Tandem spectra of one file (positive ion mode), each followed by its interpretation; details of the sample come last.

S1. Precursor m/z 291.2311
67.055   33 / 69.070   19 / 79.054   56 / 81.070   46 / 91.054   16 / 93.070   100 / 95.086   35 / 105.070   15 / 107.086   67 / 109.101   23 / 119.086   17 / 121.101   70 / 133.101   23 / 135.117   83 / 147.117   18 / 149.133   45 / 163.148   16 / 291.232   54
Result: Ion formula C19H31O2+; adduct and structure open. Confidence 1.00. RT = 4.8 min.
Annotated peaks: 291.232 C19H31O2+ (precursor); 163.148 C12H19+ loss of C7H12O2; 149.133 C11H17+ loss of C8H14O2; 147.117 C11H15+ loss of C8H16O2; 135.117 C10H15+ loss of C9H16O2; 133.101 C10H13+ loss of C9H18O2; 121.101 C9H13+ loss of C10H18O2; 119.086 C9H11+ loss of C10H20O2; 109.101 C8H13+ loss of C11H18O2; 107.086 C8H11+ loss of C11H20O2; 105.070 C8H9+ loss of C11H22O2; 95.086 C7H11+ loss of C12H20O2; 93.070 C7H9+ loss of C12H22O2; 91.054 C7H7+; 81.070 C6H9+; 79.054 C6H7+; 69.070 C5H9+; 67.055 C5H7+

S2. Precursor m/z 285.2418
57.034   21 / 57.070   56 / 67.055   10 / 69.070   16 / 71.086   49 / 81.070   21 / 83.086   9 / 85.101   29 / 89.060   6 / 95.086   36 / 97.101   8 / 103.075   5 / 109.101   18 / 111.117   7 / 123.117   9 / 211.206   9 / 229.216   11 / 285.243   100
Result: Ion formula C17H33O3+; adduct and structure open. Confidence 1.00. RT = 4.8 min.
Annotated peaks: 285.243 C17H33O3+ (precursor); 229.216 C14H29O2+ loss of C3H4O; 211.206 C14H27O+ loss of C3H6O2; 123.117 C9H15+ loss of C8H18O3; 111.117 C8H15+ loss of C9H18O3; 109.101 C8H13+ loss of C9H20O3; 103.075 C5H11O2+ loss of C12H22O; 97.101 C7H13+ loss of C10H20O3; 95.086 C7H11+ loss of C10H22O3; 85.101 C6H13+; 83.086 C6H11+; 81.070 C6H9+; 71.086 C5H11+; 69.070 C5H9+; 67.055 C5H7+; 57.070 C4H9+; 57.034 C3H5O+

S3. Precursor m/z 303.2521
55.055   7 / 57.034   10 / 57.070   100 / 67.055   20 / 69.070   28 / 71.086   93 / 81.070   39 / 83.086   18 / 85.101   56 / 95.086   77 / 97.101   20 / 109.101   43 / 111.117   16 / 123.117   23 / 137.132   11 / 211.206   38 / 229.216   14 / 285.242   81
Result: [M+H]+ of MG 14:0, C17H34O4; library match, given at the level the spectrum supports. Branching and the place of the chain on the backbone are not determined. RT = 4.8 min.
Annotated peaks: 285.242 C17H33O3+ loss of H2O; 229.216 C14H29O2+ loss of C3H6O2; 211.206 C14H27O+ loss of C3H8O3; 137.132 C10H17+ loss of C7H18O4; 123.117 C9H15+ loss of C8H20O4; 111.117 C8H15+ loss of C9H20O4; 109.101 C8H13+ loss of C9H22O4; 97.101 C7H13+; 95.086 C7H11+; 85.101 C6H13+; 83.086 C6H11+; 81.070 C6H9+; 71.086 C5H11+; 69.070 C5H9+; 67.055 C5H7+; 57.070 C4H9+; 57.034 C3H5O+; 55.055 C4H7+

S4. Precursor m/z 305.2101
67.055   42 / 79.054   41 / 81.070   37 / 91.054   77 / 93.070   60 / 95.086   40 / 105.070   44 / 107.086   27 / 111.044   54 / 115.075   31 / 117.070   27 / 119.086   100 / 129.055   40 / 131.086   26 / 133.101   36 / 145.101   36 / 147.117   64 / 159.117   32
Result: Ion formula C19H29O3+; adduct and structure open. May be an in-source fragment. Confidence 1.00. RT = 4.8 min.
Annotated peaks: 159.117 C12H15+ loss of C7H14O3; 147.117 C11H15+ loss of C8H14O3; 145.101 C11H13+ loss of C8H16O3; 133.101 C10H13+ loss of C9H16O3; 131.086 C10H11+ loss of C9H18O3; 129.055 C6H9O3+ loss of C13H20; 119.086 C9H11+ loss of C10H18O3; 117.070 C9H9+ loss of C10H20O3; 115.075 C6H11O2+ loss of C13H18O; 111.044 C6H7O2+ loss of C13H22O; 107.086 C8H11+ loss of C11H18O3; 105.070 C8H9+; 95.086 C7H11+; 93.070 C7H9+; 91.054 C7H7+; 81.070 C6H9+; 79.054 C6H7+; 67.055 C5H7+

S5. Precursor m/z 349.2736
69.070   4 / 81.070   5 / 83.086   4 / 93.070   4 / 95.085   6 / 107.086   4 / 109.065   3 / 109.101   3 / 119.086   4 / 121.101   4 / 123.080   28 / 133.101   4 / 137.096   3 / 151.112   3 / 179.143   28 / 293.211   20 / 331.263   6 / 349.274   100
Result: Ion formula C22H37O3+; adduct and structure open. Confidence 0.99. RT = 4.8 min.
Structure candidates for C22H36O3 [M+H]+, most likely first: 12,15-Epoxy-13,14-dimethyleicosa-10,12,14-trienoic acid, CCCCCc1oc(C=CCCCCCCCCC(=O)O)c(C)c1C: 0.42; none of these: 0.58
Annotated peaks: 349.274 C22H37O3+ (precursor); 331.263 C22H35O2+ loss of H2O; 293.211 C18H29O3+ loss of C4H8; 179.143 C12H19O+ loss of C10H18O2; 151.112 C10H15O+ loss of C12H22O2; 137.096 C9H13O+; 133.101 C10H13+; 123.080 C8H11O+; 121.101 C9H13+; 119.086 C9H11+; 109.101 C8H13+; 109.065 C7H9O+; 107.086 C8H11+; 95.085 C7H11+; 93.070 C7H9+; 83.086 C6H11+; 81.070 C6H9+; 69.070 C5H9+

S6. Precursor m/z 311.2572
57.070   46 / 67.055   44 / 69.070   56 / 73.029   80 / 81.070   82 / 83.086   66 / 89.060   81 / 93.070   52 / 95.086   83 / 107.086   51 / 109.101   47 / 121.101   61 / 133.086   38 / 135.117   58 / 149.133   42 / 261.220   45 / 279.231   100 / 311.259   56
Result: Tentative composition C19H35O3+. Confidence 0.89. RT = 4.8 min.
Annotated peaks: 311.259 C19H35O3+ (precursor); 279.231 C18H31O2+ loss of CH4O; 261.220 C18H29O+ loss of CH6O2; 149.133 C11H17+ loss of C8H18O3; 135.117 C10H15+ loss of C9H20O3; 121.101 C9H13+ loss of C10H22O3; 109.101 C8H13+; 107.086 C8H11+; 95.086 C7H11+; 93.070 C7H9+; 83.086 C6H11+; 81.070 C6H9+; 73.029 C3H5O2+; 69.070 C5H9+; 67.055 C5H7+; 57.070 C4H9+

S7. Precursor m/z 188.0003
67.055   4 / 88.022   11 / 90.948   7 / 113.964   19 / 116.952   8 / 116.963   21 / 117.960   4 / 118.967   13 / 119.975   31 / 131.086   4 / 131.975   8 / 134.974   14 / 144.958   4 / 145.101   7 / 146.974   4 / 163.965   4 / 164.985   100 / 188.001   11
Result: Not annotated. RT = 4.9 min

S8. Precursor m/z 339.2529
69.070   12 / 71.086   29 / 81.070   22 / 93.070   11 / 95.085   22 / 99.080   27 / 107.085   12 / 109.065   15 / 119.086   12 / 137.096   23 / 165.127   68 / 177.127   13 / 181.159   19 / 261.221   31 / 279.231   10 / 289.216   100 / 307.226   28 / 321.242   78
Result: Ion C20H35O4+, likely [M+H]+ of C20H34O4; structure open. Confidence 0.98. RT = 4.9 min.
Annotated peaks: 321.242 C20H33O3+ loss of H2O; 307.226 C19H31O3+ loss of CH4O; 289.216 C19H29O2+ loss of CH6O2; 279.231 C18H31O2+ loss of C2H4O2; 261.221 C18H29O+ loss of C2H6O3; 181.159 C12H21O+ loss of C8H14O3; 177.127 C12H17O+ loss of C8H18O3; 165.127 C11H17O+ loss of C9H18O3; 137.096 C9H13O+; 119.086 C9H11+; 109.065 C7H9O+; 107.085 C8H11+; 99.080 C6H11O+; 95.085 C7H11+; 93.070 C7H9+; 81.070 C6H9+; 71.086 C5H11+; 69.070 C5H9+

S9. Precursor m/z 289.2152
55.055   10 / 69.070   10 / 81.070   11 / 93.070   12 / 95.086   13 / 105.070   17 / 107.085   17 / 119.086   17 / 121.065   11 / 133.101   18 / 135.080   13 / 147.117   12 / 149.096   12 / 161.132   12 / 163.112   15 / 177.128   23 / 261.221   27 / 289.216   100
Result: Ion formula C19H29O2+; adduct and structure open. Confidence 1.00. Co-elutes with S8, which gives this ion as a fragment: possibly formed in the source. RT = 4.9 min.
Annotated peaks: 289.216 C19H29O2+ (precursor); 261.221 C18H29O+ loss of CO; 177.128 C12H17O+ loss of C7H12O; 163.112 C11H15O+ loss of C8H14O; 161.132 C12H17+ loss of C7H12O2; 149.096 C10H13O+ loss of C9H16O; 147.117 C11H15+ loss of C8H14O2; 135.080 C9H11O+ loss of C10H18O; 133.101 C10H13+ loss of C9H16O2; 121.065 C8H9O+ loss of C11H20O; 119.086 C9H11+ loss of C10H18O2; 107.085 C8H11+ loss of C11H18O2; 105.070 C8H9+ loss of C11H20O2; 95.086 C7H11+ loss of C12H18O2; 93.070 C7H9+ loss of C12H20O2; 81.070 C6H9+; 69.070 C5H9+; 55.055 C4H7+

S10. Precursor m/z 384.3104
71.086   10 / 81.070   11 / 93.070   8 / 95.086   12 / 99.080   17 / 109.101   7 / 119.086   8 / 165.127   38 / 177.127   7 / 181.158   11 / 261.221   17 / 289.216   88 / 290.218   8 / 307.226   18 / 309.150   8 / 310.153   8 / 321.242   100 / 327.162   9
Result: Ion C22H42NO4+, likely [M+NH4]+ of C22H38O4; structure open. Confidence 0.95. RT = 4.9 min.
Annotated peaks: 321.242 C20H33O3+ loss of C2H9NO; 307.226 C19H31O3+ loss of C3H11NO; 289.216 C19H29O2+ loss of C3H13NO2; 181.158 C12H21O+; 177.127 C12H17O+; 165.127 C11H17O+; 119.086 C9H11+; 109.101 C8H13+; 99.080 C6H11O+; 95.086 C7H11+; 93.070 C7H9+; 81.070 C6H9+; 71.086 C5H11+

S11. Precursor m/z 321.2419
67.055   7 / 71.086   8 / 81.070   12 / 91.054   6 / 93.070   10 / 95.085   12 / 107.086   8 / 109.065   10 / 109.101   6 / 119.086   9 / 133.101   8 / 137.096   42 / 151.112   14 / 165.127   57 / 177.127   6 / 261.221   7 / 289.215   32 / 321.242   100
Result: Ion formula C20H33O3+; adduct and structure open. Confidence 1.00. May be an in-source fragment of S8. RT = 4.9 min.
Annotated peaks: 321.242 C20H33O3+ (precursor); 289.215 C19H29O2+ loss of CH4O; 261.221 C18H29O+ loss of C2H4O2; 177.127 C12H17O+ loss of C8H16O2; 165.127 C11H17O+ loss of C9H16O2; 151.112 C10H15O+ loss of C10H18O2; 137.096 C9H13O+ loss of C11H20O2; 133.101 C10H13+ loss of C10H20O3; 119.086 C9H11+; 109.101 C8H13+; 109.065 C7H9O+; 107.086 C8H11+; 95.085 C7H11+; 93.070 C7H9+; 91.054 C7H7+; 81.070 C6H9+; 71.086 C5H11+; 67.055 C5H7+

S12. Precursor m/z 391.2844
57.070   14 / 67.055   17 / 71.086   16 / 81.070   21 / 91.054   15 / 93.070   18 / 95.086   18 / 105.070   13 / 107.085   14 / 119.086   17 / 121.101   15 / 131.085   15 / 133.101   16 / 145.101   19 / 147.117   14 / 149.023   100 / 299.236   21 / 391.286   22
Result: Ion formula C24H39O4+; adduct and structure open. Confidence 0.97. RT = 4.9 min.
Annotated peaks: 391.286 C24H39O4+ (precursor); 299.236 C21H31O+ loss of C3H8O3; 149.023 C8H5O3+; 147.117 C11H15+; 145.101 C11H13+; 133.101 C10H13+; 131.085 C10H11+; 121.101 C9H13+; 119.086 C9H11+; 107.085 C8H11+; 105.070 C8H9+; 95.086 C7H11+; 93.070 C7H9+; 91.054 C7H7+; 81.070 C6H9+; 71.086 C5H11+; 67.055 C5H7+; 57.070 C4H9+

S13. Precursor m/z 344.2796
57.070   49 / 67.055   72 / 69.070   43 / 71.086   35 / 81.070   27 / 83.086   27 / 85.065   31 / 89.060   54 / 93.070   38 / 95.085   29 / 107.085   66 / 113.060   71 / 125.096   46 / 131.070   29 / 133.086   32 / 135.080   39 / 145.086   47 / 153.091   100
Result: Ion formula C19H38NO4+; adduct and structure open. Confidence 0.94. RT = 5.0 min.
Annotated peaks: 153.091 C9H13O2+ loss of C10H25NO2; 145.086 C7H13O3+ loss of C12H25NO; 135.080 C9H11O+; 131.070 C6H11O3+; 125.096 C8H13O+; 113.060 C6H9O2+; 107.085 C8H11+; 95.085 C7H11+; 93.070 C7H9+; 85.065 C5H9O+; 83.086 C6H11+; 81.070 C6H9+; 71.086 C5H11+; 69.070 C5H9+; 67.055 C5H7+; 57.070 C4H9+

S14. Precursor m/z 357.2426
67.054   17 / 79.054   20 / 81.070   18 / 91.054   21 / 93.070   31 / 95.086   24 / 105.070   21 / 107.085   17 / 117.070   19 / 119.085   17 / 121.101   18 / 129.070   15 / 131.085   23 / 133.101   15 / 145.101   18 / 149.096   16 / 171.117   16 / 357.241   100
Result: Ion formula C23H33O3+; adduct and structure open. Confidence 1.00. RT = 5.0 min.
Annotated peaks: 357.241 C23H33O3+ (precursor); 171.117 C13H15+ loss of C10H18O3; 149.096 C10H13O+; 145.101 C11H13+; 133.101 C10H13+; 131.085 C10H11+; 129.070 C10H9+; 121.101 C9H13+; 119.085 C9H11+; 117.070 C9H9+; 107.085 C8H11+; 105.070 C8H9+; 95.086 C7H11+; 93.070 C7H9+; 91.054 C7H7+; 81.070 C6H9+; 79.054 C6H7+; 67.054 C5H7+

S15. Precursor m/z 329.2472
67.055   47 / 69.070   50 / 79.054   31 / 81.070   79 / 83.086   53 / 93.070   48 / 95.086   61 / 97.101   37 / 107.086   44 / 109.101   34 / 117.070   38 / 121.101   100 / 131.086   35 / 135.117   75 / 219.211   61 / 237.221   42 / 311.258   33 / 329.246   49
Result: Ion formula C22H33O2+; adduct and structure open. Confidence 0.99. RT = 5.0 min.
Annotated peaks: 329.246 C22H33O2+ (precursor); 237.221 C16H29O+ loss of C6H4O; 219.211 C16H27+ loss of C6H6O2; 135.117 C10H15+ loss of C12H18O2; 131.086 C10H11+ loss of C12H22O2; 121.101 C9H13+; 117.070 C9H9+; 109.101 C8H13+; 107.086 C8H11+; 97.101 C7H13+; 95.086 C7H11+; 93.070 C7H9+; 83.086 C6H11+; 81.070 C6H9+; 79.054 C6H7+; 69.070 C5H9+; 67.055 C5H7+

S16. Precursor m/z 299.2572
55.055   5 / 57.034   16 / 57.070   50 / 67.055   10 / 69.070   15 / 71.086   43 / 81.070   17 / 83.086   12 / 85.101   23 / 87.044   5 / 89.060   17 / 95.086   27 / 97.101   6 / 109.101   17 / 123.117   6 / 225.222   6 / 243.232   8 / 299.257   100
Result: Ion formula C18H35O3+; adduct and structure open. Confidence 1.00. RT = 5.0 min.
Annotated peaks: 299.257 C18H35O3+ (precursor); 243.232 C15H31O2+ loss of C3H4O; 225.222 C15H29O+ loss of C3H6O2; 123.117 C9H15+ loss of C9H20O3; 109.101 C8H13+ loss of C10H22O3; 97.101 C7H13+; 95.086 C7H11+; 87.044 C4H7O2+; 85.101 C6H13+; 83.086 C6H11+; 81.070 C6H9+; 71.086 C5H11+; 69.070 C5H9+; 67.055 C5H7+; 57.070 C4H9+; 57.034 C3H5O+; 55.055 C4H7+

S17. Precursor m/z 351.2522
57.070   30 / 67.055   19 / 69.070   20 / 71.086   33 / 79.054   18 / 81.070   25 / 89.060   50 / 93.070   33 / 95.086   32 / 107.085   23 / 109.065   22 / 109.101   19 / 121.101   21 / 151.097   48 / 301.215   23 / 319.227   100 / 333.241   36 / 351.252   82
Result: Ion formula C21H35O4+; adduct and structure open. Confidence 1.00. RT = 5.0 min.
Annotated peaks: 351.252 C21H35O4+ (precursor); 333.241 C21H33O3+ loss of H2O; 319.227 C20H31O3+ loss of CH4O; 301.215 C20H29O2+ loss of CH6O2; 151.097 C6H15O4+; 121.101 C9H13+; 109.101 C8H13+; 109.065 C7H9O+; 107.085 C8H11+; 95.086 C7H11+; 93.070 C7H9+; 81.070 C6H9+; 79.054 C6H7+; 71.086 C5H11+; 69.070 C5H9+; 67.055 C5H7+; 57.070 C4H9+

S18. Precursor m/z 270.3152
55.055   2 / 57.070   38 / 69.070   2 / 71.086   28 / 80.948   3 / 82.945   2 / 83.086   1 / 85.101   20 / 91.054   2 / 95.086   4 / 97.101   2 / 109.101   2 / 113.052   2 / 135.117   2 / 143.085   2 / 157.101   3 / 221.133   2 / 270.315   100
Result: Ion formula C18H40N+; adduct and structure open. Confidence 1.00. RT = 5.0 min.
Annotated peaks: 270.315 C18H40N+ (precursor); 97.101 C7H13+ loss of C11H27N; 85.101 C6H13+ loss of C12H27N; 71.086 C5H11+ loss of C13H29N; 69.070 C5H9+; 57.070 C4H9+; 55.055 C4H7+

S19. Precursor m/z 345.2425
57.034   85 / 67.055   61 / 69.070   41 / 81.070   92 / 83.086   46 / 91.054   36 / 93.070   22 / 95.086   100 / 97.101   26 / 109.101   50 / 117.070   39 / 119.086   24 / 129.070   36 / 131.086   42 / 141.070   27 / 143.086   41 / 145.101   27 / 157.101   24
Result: Ion formula C22H33O3+; adduct and structure open. Confidence 1.00. RT = 5.1 min.
Annotated peaks: 157.101 C12H13+ loss of C10H20O3; 145.101 C11H13+; 143.086 C11H11+; 141.070 C11H9+; 131.086 C10H11+; 129.070 C10H9+; 119.086 C9H11+; 117.070 C9H9+; 109.101 C8H13+; 97.101 C7H13+; 95.086 C7H11+; 93.070 C7H9+; 91.054 C7H7+; 83.086 C6H11+; 81.070 C6H9+; 69.070 C5H9+; 67.055 C5H7+; 57.034 C3H5O+

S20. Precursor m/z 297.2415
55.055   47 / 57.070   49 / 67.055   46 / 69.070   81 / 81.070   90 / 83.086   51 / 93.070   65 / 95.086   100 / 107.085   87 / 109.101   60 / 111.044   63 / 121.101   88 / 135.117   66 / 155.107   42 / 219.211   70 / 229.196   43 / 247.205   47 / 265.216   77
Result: Ion formula C18H33O3+; adduct and structure open. Confidence 0.99. RT = 5.1 min.
Annotated peaks: 265.216 C17H29O2+ loss of CH4O; 247.205 C17H27O+ loss of CH6O2; 229.196 C17H25+ loss of CH8O3; 219.211 C16H27+ loss of C2H6O3; 155.107 C9H15O2+ loss of C9H18O; 135.117 C10H15+ loss of C8H18O3; 121.101 C9H13+ loss of C9H20O3; 111.044 C6H7O2+ loss of C12H26O; 109.101 C8H13+ loss of C10H20O3; 107.085 C8H11+ loss of C10H22O3; 95.086 C7H11+; 93.070 C7H9+; 83.086 C6H11+; 81.070 C6H9+; 69.070 C5H9+; 67.055 C5H7+; 57.070 C4H9+; 55.055 C4H7+

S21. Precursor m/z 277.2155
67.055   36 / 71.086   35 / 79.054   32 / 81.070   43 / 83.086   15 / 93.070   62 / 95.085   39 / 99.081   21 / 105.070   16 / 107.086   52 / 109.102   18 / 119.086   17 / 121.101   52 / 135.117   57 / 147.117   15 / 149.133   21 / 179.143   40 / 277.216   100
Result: Ion formula C18H29O2+; adduct and structure open. May be an in-source fragment. Confidence 1.00. RT = 5.2 min.
Annotated peaks: 277.216 C18H29O2+ (precursor); 179.143 C12H19O+ loss of C6H10O; 149.133 C11H17+ loss of C7H12O2; 147.117 C11H15+ loss of C7H14O2; 135.117 C10H15+ loss of C8H14O2; 121.101 C9H13+ loss of C9H16O2; 119.086 C9H11+ loss of C9H18O2; 109.102 C8H13+ loss of C10H16O2; 107.086 C8H11+ loss of C10H18O2; 105.070 C8H9+ loss of C10H20O2; 99.081 C6H11O+ loss of C12H18O; 95.085 C7H11+ loss of C11H18O2; 93.070 C7H9+ loss of C11H20O2; 83.086 C6H11+ loss of C12H18O2; 81.070 C6H9+ loss of C12H20O2; 79.054 C6H7+ loss of C12H22O2; 71.086 C5H11+; 67.055 C5H7+

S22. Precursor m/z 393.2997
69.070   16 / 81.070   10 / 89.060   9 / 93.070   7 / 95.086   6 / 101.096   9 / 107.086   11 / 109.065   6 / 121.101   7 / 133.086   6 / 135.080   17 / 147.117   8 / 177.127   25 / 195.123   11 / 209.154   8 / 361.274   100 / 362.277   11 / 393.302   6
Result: Ion formula C24H41O4+; adduct and structure open. Confidence 0.99. RT = 5.2 min.
Annotated peaks: 393.302 C24H41O4+ (precursor); 361.274 C23H37O3+ loss of CH4O; 209.154 C13H21O2+ loss of C11H20O2; 177.127 C12H17O+; 147.117 C11H15+; 135.080 C9H11O+; 121.101 C9H13+; 109.065 C7H9O+; 107.086 C8H11+; 101.096 C6H13O+; 95.086 C7H11+; 93.070 C7H9+; 81.070 C6H9+; 69.070 C5H9+

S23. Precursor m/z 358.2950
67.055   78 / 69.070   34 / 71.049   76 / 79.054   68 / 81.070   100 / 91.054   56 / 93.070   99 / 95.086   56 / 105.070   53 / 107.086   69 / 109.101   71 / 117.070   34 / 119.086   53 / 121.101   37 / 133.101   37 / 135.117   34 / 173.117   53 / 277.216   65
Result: Ion formula C20H40NO4+; adduct and structure open. Confidence 0.99. RT = 5.2 min.
Annotated peaks: 277.216 C18H29O2+ loss of C2H11NO2; 173.117 C9H17O3+ loss of C11H23NO; 135.117 C10H15+; 133.101 C10H13+; 121.101 C9H13+; 119.086 C9H11+; 117.070 C9H9+; 109.101 C8H13+; 107.086 C8H11+; 105.070 C8H9+; 95.086 C7H11+; 93.070 C7H9+; 91.054 C7H7+; 81.070 C6H9+; 79.054 C6H7+; 71.049 C4H7O+; 69.070 C5H9+; 67.055 C5H7+

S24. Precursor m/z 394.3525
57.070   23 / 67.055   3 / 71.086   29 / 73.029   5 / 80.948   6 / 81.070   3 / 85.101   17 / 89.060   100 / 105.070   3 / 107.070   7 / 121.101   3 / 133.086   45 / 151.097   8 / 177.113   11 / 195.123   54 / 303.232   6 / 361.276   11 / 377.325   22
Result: Ion C21H48NO5+, likely [M+NH4]+ of C21H44O5; structure open. Confidence 0.96. RT = 5.2 min.
Structure candidates for C21H44O5 [M+NH4]+, most likely first: 2-[2-[2-(2-tridecoxyethoxy)ethoxy]ethoxy]ethanol, CCCCCCCCCCCCCOCCOCCOCCOCCO: 0.30; 2-[2-[2-[2-(11-methyldodecoxy)ethoxy]ethoxy]ethoxy]ethanol, CC(C)CCCCCCCCCCOCCOCCOCCOCCO: 0.05; none of these: 0.65
Annotated peaks: 377.325 C21H45O5+ loss of NH3; 195.123 C8H19O5+ loss of C13H29N; 151.097 C6H15O4+; 107.070 C4H11O3+; 85.101 C6H13+; 73.029 C3H5O2+; 71.086 C5H11+; 57.070 C4H9+

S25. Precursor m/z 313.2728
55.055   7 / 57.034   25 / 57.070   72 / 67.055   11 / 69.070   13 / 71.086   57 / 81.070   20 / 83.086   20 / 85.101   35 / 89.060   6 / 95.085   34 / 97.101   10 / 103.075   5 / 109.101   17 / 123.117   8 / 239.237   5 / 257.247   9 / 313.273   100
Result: Ion formula C19H37O3+; adduct and structure open. Confidence 1.00. RT = 5.2 min.
Annotated peaks: 313.273 C19H37O3+ (precursor); 257.247 C16H33O2+ loss of C3H4O; 239.237 C16H31O+ loss of C3H6O2; 123.117 C9H15+ loss of C10H22O3; 109.101 C8H13+; 103.075 C5H11O2+; 97.101 C7H13+; 95.085 C7H11+; 85.101 C6H13+; 83.086 C6H11+; 81.070 C6H9+; 71.086 C5H11+; 69.070 C5H9+; 67.055 C5H7+; 57.070 C4H9+; 57.034 C3H5O+; 55.055 C4H7+

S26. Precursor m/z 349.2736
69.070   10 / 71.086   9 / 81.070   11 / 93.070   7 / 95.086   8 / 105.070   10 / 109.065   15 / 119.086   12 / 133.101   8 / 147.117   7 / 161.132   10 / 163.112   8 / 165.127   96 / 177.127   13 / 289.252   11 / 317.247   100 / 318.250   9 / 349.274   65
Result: Ion formula C22H37O3+; adduct and structure open. Confidence 0.99. RT = 5.3 min.
Annotated peaks: 349.274 C22H37O3+ (precursor); 317.247 C21H33O2+ loss of CH4O; 289.252 C20H33O+ loss of C2H4O2; 177.127 C12H17O+ loss of C10H20O2; 165.127 C11H17O+ loss of C11H20O2; 163.112 C11H15O+ loss of C11H22O2; 161.132 C12H17+ loss of C10H20O3; 147.117 C11H15+; 133.101 C10H13+; 119.086 C9H11+; 109.065 C7H9O+; 105.070 C8H9+; 95.086 C7H11+; 93.070 C7H9+; 81.070 C6H9+; 71.086 C5H11+; 69.070 C5H9+

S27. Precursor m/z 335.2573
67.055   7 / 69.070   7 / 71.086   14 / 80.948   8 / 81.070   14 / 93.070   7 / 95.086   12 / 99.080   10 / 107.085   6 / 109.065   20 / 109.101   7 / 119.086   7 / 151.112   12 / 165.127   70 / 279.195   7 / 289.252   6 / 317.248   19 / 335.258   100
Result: Ion formula C21H35O3+; adduct and structure open. Confidence 0.99. RT = 5.3 min.
Annotated peaks: 335.258 C21H35O3+ (precursor); 317.248 C21H33O2+ loss of H2O; 289.252 C20H33O+ loss of CH2O2; 279.195 C17H27O3+ loss of C4H8; 165.127 C11H17O+ loss of C10H18O2; 151.112 C10H15O+ loss of C11H20O2; 119.086 C9H11+; 109.101 C8H13+; 109.065 C7H9O+; 107.085 C8H11+; 99.080 C6H11O+; 95.086 C7H11+; 93.070 C7H9+; 81.070 C6H9+; 71.086 C5H11+; 69.070 C5H9+; 67.055 C5H7+

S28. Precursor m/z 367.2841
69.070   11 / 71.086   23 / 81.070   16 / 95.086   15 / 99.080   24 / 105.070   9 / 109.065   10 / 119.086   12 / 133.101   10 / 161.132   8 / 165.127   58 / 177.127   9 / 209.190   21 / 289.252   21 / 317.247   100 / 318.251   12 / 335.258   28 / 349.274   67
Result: Ion formula C22H39O4+; adduct and structure open. Confidence 0.99. RT = 5.3 min.
Annotated peaks: 349.274 C22H37O3+ loss of H2O; 335.258 C21H35O3+ loss of CH4O; 317.247 C21H33O2+ loss of CH6O2; 289.252 C20H33O+ loss of C2H6O3; 209.190 C14H25O+ loss of C8H14O3; 177.127 C12H17O+ loss of C10H22O3; 165.127 C11H17O+; 161.132 C12H17+; 133.101 C10H13+; 119.086 C9H11+; 109.065 C7H9O+; 105.070 C8H9+; 99.080 C6H11O+; 95.086 C7H11+; 81.070 C6H9+; 71.086 C5H11+; 69.070 C5H9+

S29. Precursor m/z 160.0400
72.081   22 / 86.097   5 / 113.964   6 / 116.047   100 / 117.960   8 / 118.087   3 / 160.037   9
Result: Unassigned. RT = 5.3 min

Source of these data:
Source given for the study: environmental samples
MS platform: Q Exactive
Study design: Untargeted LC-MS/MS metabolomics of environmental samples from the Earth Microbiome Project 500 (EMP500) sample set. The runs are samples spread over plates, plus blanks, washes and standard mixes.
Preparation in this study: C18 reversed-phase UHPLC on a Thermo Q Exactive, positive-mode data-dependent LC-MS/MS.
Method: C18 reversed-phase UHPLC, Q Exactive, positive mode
Project: EMP 500 Metabolomics
